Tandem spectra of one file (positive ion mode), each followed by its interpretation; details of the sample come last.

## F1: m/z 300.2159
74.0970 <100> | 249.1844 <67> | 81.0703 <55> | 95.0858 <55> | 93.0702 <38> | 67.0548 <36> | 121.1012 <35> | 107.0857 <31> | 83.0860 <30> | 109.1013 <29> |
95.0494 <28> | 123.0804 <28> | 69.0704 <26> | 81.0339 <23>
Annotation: The ion is C16H30NO4+. Retention 4.1 min.
Peaks: m/z 67.0548 C5H7+; m/z 69.0704 C5H9+; m/z 81.0339 C5H5O+; m/z 81.0703 C6H9+; m/z 83.0860 C6H11+; m/z 93.0702 C7H9+; m/z 95.0494 C6H7O+; m/z 95.0858 C7H11+; m/z 107.0857 C8H11+ loss of C8H19NO4; m/z 109.1013 C8H13+ loss of C8H17NO4; m/z 123.0804 C8H11O+ loss of C8H19NO3

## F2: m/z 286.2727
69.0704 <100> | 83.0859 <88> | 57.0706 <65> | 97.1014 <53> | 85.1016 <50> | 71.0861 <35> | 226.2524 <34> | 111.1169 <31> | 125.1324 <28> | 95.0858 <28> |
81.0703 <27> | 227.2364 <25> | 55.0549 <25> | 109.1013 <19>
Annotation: The ion is C17H36NO2+. Retention 4.2 min.
Peaks: m/z 55.0549 C4H7+; m/z 57.0706 C4H9+; m/z 69.0704 C5H9+; m/z 71.0861 C5H11+; m/z 81.0703 C6H9+; m/z 83.0859 C6H11+; m/z 85.1016 C6H13+; m/z 95.0858 C7H11+ loss of C10H25NO2; m/z 97.1014 C7H13+ loss of C10H23NO2; m/z 109.1013 C8H13+ loss of C9H23NO2; m/z 111.1169 C8H15+ loss of C9H21NO2; m/z 125.1324 C9H17+ loss of C8H19NO2; m/z 226.2524 C15H32N+ loss of C2H4O2; m/z 227.2364 C15H31O+ loss of C2H5NO

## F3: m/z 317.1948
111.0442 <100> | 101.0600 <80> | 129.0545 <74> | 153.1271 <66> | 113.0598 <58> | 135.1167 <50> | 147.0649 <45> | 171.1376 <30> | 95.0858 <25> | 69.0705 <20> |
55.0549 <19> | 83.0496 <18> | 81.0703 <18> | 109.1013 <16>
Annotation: Ion C16H29O6+, likely [M+H]+ of C16H28O6; structure open. Retention 4.2 min.
Peaks: m/z 55.0549 C4H7+; m/z 69.0705 C5H9+; m/z 81.0703 C6H9+; m/z 83.0496 C5H7O+; m/z 95.0858 C7H11+; m/z 101.0600 C5H9O2+; m/z 109.1013 C8H13+; m/z 111.0442 C6H7O2+; m/z 113.0598 C6H9O2+; m/z 129.0545 C6H9O3+ loss of C10H20O3; m/z 147.0649 C6H11O4+ loss of C10H18O2; m/z 153.1271 C10H17O+ loss of C6H12O5; m/z 171.1376 C10H19O2+ loss of C6H10O4

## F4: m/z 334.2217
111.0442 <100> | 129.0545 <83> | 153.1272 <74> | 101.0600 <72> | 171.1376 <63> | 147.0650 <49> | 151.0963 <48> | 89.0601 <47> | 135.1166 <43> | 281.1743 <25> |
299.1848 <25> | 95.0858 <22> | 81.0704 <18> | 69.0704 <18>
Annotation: Ion C16H32NO6+, likely [M+NH4]+ of C16H28O6; structure open. Retention 4.2 min.
Peaks: m/z 69.0704 C5H9+; m/z 81.0704 C6H9+; m/z 89.0601 C4H9O2+; m/z 95.0858 C7H11+; m/z 101.0600 C5H9O2+; m/z 111.0442 C6H7O2+; m/z 129.0545 C6H9O3+; m/z 147.0650 C6H11O4+ loss of C10H21NO2; m/z 151.0963 C6H15O4+ loss of C10H17NO2; m/z 153.1272 C10H17O+ loss of C6H15NO5; m/z 171.1376 C10H19O2+ loss of C6H13NO4; m/z 281.1743 C16H25O4+ loss of 2 H2O + NH3; m/z 299.1848 C16H27O5+ loss of H2O + NH3
Possible structures for C16H28O6 [M+NH4]+ (probability): O=C(O)CCCCCCCCCOC(=O)CCCCC(=O)O (in silico) (17%); not listed (83%)

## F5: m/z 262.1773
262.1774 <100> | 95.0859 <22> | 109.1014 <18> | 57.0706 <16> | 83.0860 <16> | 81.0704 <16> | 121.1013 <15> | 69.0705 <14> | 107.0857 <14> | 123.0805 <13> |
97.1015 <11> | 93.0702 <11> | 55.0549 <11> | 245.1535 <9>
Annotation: The ion is C14H25NNaO2+. Another ion of the same compound would help confirm this. Retention 4.2 min.
Peaks: m/z 55.0549 C4H7+; m/z 57.0706 C4H9+; m/z 69.0705 C5H9+ loss of C9H16NNaO2; m/z 81.0704 C6H9+ loss of C8H16NNaO2; m/z 83.0860 C6H11+ loss of C8H14NNaO2; m/z 93.0702 C7H9+ loss of C7H16NNaO2; m/z 95.0859 C7H11+ loss of C7H14NNaO2; m/z 97.1015 C7H13+ loss of C7H12NNaO2; m/z 107.0857 C8H11+ loss of C6H14NNaO2; m/z 109.1014 C8H13+ loss of C6H12NNaO2; m/z 123.0805 C8H11O+ loss of C6H14NNaO; m/z 262.1774 precursor

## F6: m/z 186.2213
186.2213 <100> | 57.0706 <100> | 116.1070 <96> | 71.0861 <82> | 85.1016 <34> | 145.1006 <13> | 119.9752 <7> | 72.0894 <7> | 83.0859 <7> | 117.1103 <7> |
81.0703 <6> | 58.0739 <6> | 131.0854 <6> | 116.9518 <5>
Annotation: The ion is C12H28N+. Class: Organonitrogen compounds. Retention 4.3 min.
Peaks: m/z 57.0706 C4H9+ loss of C8H19N; m/z 71.0861 C5H11+ loss of C7H17N; m/z 83.0859 C6H11+ loss of C6H17N; m/z 85.1016 C6H13+ loss of C6H15N; m/z 186.2213 precursor

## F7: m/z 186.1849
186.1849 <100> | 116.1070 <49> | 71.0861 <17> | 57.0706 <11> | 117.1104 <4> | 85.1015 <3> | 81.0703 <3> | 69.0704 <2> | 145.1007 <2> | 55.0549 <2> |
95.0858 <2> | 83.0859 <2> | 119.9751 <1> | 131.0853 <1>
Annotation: Ion C11H24NO+, likely [M+H]+ of C11H23NO; structure open. Retention 4.3 min.
Peaks: m/z 55.0549 C4H7+ loss of C7H17NO; m/z 57.0706 C4H9+ loss of C7H15NO; m/z 69.0704 C5H9+ loss of C6H15NO; m/z 71.0861 C5H11+ loss of C6H13NO; m/z 81.0703 C6H9+ loss of C5H15NO; m/z 85.1015 C6H13+ loss of C5H11NO; m/z 116.1070 C6H14NO+ loss of C5H10; m/z 186.1849 precursor
Possible structures for C11H23NO [M+H]+ (probability): 4-methyl-N-(2-methylbutyl)pentanamide, CCC(C)CNC(=O)CCC(C)C (18%); CCC(C)CNC(=O)C(C)C(C)C (in silico) (13%); N-[(2S)-2-methylbutyl]hexanamide, CCCCCC(=O)NCC(C)CC (11%); N-pentylhexanamide, CCCCCNC(=O)CCCCC (5%); 3-methyl-N-(2-methylbutyl)pentanamide, CCC(C)CNC(=O)CC(C)CC (3%); not listed (50%)

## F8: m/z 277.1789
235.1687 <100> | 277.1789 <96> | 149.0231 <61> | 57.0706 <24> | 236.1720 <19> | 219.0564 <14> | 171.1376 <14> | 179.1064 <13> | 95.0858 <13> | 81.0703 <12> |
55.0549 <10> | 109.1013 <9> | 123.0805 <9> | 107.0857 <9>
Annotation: The ion is C17H25O3+. Retention 4.4 min.
Peaks: m/z 55.0549 C4H7+; m/z 57.0706 C4H9+; m/z 81.0703 C6H9+ loss of C11H16O3; m/z 95.0858 C7H11+ loss of C10H14O3; m/z 107.0857 C8H11+ loss of C9H14O3; m/z 109.1013 C8H13+ loss of C9H12O3; m/z 123.0805 C8H11O+ loss of C9H14O2; m/z 149.0231 C8H5O3+ loss of C9H20; m/z 171.1376 C10H19O2+ loss of C7H6O; m/z 179.1064 C11H15O2+ loss of C6H10O; m/z 235.1687 C15H23O2+ loss of C2H2O; m/z 277.1789 precursor

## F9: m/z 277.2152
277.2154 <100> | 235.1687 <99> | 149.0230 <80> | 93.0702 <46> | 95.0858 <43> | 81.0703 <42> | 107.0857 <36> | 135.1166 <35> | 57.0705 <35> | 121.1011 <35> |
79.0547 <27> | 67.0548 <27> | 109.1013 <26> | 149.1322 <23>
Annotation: The ion is C18H29O2+. Retention 4.4 min.
Peaks: m/z 57.0705 C4H9+; m/z 67.0548 C5H7+; m/z 79.0547 C6H7+ loss of C12H22O2; m/z 81.0703 C6H9+ loss of C12H20O2; m/z 93.0702 C7H9+ loss of C11H20O2; m/z 95.0858 C7H11+ loss of C11H18O2; m/z 107.0857 C8H11+ loss of C10H18O2; m/z 109.1013 C8H13+ loss of C10H16O2; m/z 149.1322 C11H17+ loss of C7H12O2; m/z 235.1687 C15H23O2+ loss of C3H6; m/z 277.2154 precursor

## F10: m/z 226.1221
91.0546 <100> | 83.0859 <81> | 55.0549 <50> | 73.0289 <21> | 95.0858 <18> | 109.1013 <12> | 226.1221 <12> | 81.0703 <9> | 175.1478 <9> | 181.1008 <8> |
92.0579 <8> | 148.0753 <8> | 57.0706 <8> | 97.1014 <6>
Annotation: The ion is C15H16NO+. Retention 4.4 min.
Peaks: m/z 55.0549 C4H7+ loss of C11H9NO; m/z 57.0706 C4H9+ loss of C11H7NO; m/z 81.0703 C6H9+ loss of C9H7NO; m/z 83.0859 C6H11+ loss of C9H5NO; m/z 91.0546 C7H7+ loss of C8H9NO; m/z 95.0858 C7H11+ loss of C8H5NO; m/z 148.0753 C9H10NO+ loss of C6H6; m/z 181.1008 C14H13+ loss of CH3NO; m/z 226.1221 precursor

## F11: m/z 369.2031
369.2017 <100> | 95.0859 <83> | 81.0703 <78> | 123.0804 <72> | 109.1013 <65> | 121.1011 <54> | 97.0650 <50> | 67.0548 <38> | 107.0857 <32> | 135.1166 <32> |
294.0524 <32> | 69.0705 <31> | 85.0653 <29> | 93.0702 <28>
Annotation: Not annotated. Retention 4.4 min.

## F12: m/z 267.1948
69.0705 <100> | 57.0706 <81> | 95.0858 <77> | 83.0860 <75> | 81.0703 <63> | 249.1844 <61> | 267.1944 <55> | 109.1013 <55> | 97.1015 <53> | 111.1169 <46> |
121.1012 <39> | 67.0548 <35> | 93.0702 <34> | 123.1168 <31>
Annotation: The ion is C16H27O3+. Retention 4.4 min.
Peaks: m/z 57.0706 C4H9+; m/z 67.0548 C5H7+; m/z 69.0705 C5H9+ loss of C11H18O3; m/z 81.0703 C6H9+ loss of C10H18O3; m/z 83.0860 C6H11+ loss of C10H16O3; m/z 93.0702 C7H9+ loss of C9H18O3; m/z 95.0858 C7H11+ loss of C9H16O3; m/z 97.1015 C7H13+ loss of C9H14O3; m/z 109.1013 C8H13+ loss of C8H14O3; m/z 111.1169 C8H15+ loss of C8H12O3; m/z 249.1844 C16H25O2+ loss of H2O; m/z 267.1944 precursor

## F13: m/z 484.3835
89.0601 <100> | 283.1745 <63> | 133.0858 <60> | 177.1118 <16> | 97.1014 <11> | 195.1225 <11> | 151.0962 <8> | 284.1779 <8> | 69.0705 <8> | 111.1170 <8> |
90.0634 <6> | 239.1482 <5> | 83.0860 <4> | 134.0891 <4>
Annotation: Ion C24H54NO8+, likely [M+NH4]+ of C24H50O8; structure open. Retention 4.5 min.
Peaks: m/z 69.0705 C5H9+; m/z 83.0860 C6H11+; m/z 89.0601 C4H9O2+; m/z 97.1014 C7H13+; m/z 111.1170 C8H15+; m/z 133.0858 C6H13O3+; m/z 151.0962 C6H15O4+; m/z 177.1118 C8H17O4+; m/z 195.1225 C8H19O5+; m/z 239.1482 C10H23O6+; m/z 283.1745 C12H27O7+
Possible structures for C24H50O8 [M+NH4]+ (probability): OCCCCCCCCCCCCOCCOCCOCCOCCOCCOCCO (26%); CCCCCCCCCCC(O)COCCOCCOCCOCCOCCOCCO (6%); not listed (68%)

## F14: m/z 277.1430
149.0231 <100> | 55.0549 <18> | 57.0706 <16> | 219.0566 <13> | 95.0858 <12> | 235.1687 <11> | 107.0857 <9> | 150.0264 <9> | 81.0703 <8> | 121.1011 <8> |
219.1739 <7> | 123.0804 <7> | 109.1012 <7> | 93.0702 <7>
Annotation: Ion C16H21O4+, likely [M+H]+ of C16H20O4; structure open. Class: Benzene and substituted derivatives. Retention 4.5 min.
Peaks: m/z 55.0549 C4H7+; m/z 57.0706 C4H9+; m/z 81.0703 C6H9+ loss of C10H12O4; m/z 93.0702 C7H9+ loss of C9H12O4; m/z 95.0858 C7H11+ loss of C9H10O4; m/z 107.0857 C8H11+ loss of C8H10O4; m/z 109.1012 C8H13+ loss of C8H8O4; m/z 123.0804 C8H11O+ loss of C8H10O3; m/z 149.0231 C8H5O3+ loss of C8H16O

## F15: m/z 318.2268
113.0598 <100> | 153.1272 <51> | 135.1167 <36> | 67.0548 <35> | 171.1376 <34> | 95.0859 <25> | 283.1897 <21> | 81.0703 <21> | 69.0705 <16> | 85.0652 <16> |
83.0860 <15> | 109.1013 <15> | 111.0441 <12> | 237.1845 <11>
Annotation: Ion C16H32NO5+, likely [M+NH4]+ of C16H28O5; structure open. Retention 4.5 min.
Peaks: m/z 67.0548 C5H7+; m/z 69.0705 C5H9+; m/z 81.0703 C6H9+; m/z 83.0860 C6H11+; m/z 85.0652 C5H9O+; m/z 95.0859 C7H11+; m/z 109.1013 C8H13+; m/z 111.0441 C6H7O2+; m/z 113.0598 C6H9O2+; m/z 153.1272 C10H17O+ loss of C6H15NO4; m/z 171.1376 C10H19O2+ loss of C6H13NO3; m/z 237.1845 C15H25O2+ loss of CH7NO3

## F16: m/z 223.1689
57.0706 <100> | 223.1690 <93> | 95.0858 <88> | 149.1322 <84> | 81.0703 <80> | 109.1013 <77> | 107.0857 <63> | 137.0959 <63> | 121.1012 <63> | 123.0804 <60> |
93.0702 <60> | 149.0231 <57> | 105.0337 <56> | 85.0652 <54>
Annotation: The ion is C14H23O2+. Retention 4.5 min.
Peaks: m/z 57.0706 C4H9+ loss of C10H14O2; m/z 81.0703 C6H9+ loss of C8H14O2; m/z 85.0652 C5H9O+ loss of C9H14O; m/z 93.0702 C7H9+ loss of C7H14O2; m/z 95.0858 C7H11+ loss of C7H12O2; m/z 105.0337 C7H5O+ loss of C7H18O; m/z 107.0857 C8H11+ loss of C6H12O2; m/z 109.1013 C8H13+ loss of C6H10O2; m/z 123.0804 C8H11O+ loss of C6H12O; m/z 137.0959 C9H13O+ loss of C5H10O; m/z 149.1322 C11H17+ loss of C3H6O2; m/z 223.1690 precursor

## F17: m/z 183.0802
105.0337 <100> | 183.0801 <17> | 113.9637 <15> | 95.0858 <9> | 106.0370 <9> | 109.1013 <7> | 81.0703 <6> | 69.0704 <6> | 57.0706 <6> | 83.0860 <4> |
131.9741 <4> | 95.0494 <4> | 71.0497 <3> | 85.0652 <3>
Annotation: Best structure, with high confidence: Benzophenone, O=C(c1ccccc1)c1ccccc1 (C13H10O, [M+H]+). Class: Benzene and substituted derivatives. Retention 4.5 min.
Peaks: m/z 105.0337 C7H5O+ benzoyl; m/z 183.0801 precursor
Possible structures for C13H10O [M+H]+ (probability): Benzophenone, O=C(c1ccccc1)c1ccccc1 (91%); not listed (9%)

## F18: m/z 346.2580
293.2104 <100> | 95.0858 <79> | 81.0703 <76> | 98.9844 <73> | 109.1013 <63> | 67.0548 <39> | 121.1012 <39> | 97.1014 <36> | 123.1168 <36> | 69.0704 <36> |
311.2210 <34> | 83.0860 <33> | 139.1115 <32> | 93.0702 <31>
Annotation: The ion is C18H36NO5+. Retention 4.5 min.
Peaks: m/z 67.0548 C5H7+; m/z 69.0704 C5H9+; m/z 81.0703 C6H9+; m/z 83.0860 C6H11+; m/z 93.0702 C7H9+; m/z 95.0858 C7H11+; m/z 97.1014 C7H13+; m/z 109.1013 C8H13+; m/z 139.1115 C9H15O+; m/z 293.2104 C18H29O3+ loss of 2 H2O + NH3; m/z 311.2210 C18H31O4+ loss of H2O + NH3

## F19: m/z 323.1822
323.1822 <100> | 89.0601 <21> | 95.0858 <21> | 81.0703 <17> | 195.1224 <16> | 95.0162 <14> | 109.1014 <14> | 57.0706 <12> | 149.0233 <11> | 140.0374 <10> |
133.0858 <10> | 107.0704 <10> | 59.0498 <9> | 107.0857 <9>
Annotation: The ion is C16H28NaO5+. Another ion of the same compound would help confirm this. Retention 4.5 min.
Peaks: m/z 57.0706 C4H9+; m/z 59.0498 C3H7O+; m/z 81.0703 C6H9+; m/z 89.0601 C4H9O2+; m/z 95.0858 C7H11+; m/z 107.0704 C4H11O3+; m/z 107.0857 C8H11+; m/z 109.1014 C8H13+; m/z 133.0858 C6H13O3+ loss of C10H15NaO2; m/z 195.1224 C8H19O5+ loss of C8H9Na; m/z 323.1822 precursor

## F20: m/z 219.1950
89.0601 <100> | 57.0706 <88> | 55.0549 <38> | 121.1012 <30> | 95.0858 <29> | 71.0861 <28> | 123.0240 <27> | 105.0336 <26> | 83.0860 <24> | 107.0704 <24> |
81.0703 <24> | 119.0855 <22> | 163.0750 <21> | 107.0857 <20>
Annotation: Ion C12H27O3+, likely [M+H]+ of C12H26O3; structure open. Class: Organooxygen compounds. Retention 4.5 min.
Peaks: m/z 55.0549 C4H7+ loss of C8H20O3; m/z 57.0706 C4H9+ loss of C8H18O3; m/z 71.0861 C5H11+ loss of C7H16O3; m/z 81.0703 C6H9+ loss of C6H18O3; m/z 83.0860 C6H11+ loss of C6H16O3; m/z 95.0858 C7H11+ loss of C5H16O3; m/z 107.0704 C4H11O3+ loss of C8H16; m/z 107.0857 C8H11+ loss of C4H16O3
Possible structures for C12H26O3 [M+H]+ (probability): 1-[2-(2-butoxyethoxy)ethoxy]butane, CCCCOCCOCCOCCCC (48%); not listed (52%)

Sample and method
Acquired on: Q Exactive
Study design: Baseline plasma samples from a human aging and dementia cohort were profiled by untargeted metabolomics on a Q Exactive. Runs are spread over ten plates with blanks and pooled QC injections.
Run details: run type: blank
Data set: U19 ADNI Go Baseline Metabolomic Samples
